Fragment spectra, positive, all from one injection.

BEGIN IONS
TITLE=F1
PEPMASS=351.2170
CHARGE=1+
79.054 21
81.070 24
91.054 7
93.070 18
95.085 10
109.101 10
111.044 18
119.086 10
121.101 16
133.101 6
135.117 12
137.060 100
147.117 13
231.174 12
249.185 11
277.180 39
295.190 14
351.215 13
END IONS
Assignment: Fragment formulas: 277.180 C17H25O3+, 137.060 C8H9O2+, 81.070 C6H9+, 79.054 C6H7+. Ion formula C20H31O5+; adduct and structure open. Retention time: 4.7 min.

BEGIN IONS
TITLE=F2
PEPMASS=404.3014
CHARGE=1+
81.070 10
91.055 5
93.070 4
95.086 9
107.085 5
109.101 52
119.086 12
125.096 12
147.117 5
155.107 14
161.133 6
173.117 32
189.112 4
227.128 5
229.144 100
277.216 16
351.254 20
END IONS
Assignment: Fragment formulas: 351.254 C21H35O4+, 229.144 C12H21O4+, 173.117 C9H17O3+, 109.101 C8H13+. Ion C21H42NO6+, likely [M+NH4]+ of C21H38O6; structure open. Retention time: 4.5 min.

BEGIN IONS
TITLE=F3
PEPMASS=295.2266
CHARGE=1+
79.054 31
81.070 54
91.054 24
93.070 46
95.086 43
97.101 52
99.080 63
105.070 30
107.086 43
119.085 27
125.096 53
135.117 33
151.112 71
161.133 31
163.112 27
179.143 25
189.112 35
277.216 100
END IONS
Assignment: Ion formula C18H31O3+; adduct and structure open. Retention time: 4.7 min.

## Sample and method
Organism: Cucumis melo (melon)
MS platform: Q Exactive
Time: 5 days
Treatment: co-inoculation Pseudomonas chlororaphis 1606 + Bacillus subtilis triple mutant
Material: leaves
Dataset: bacterized leaves
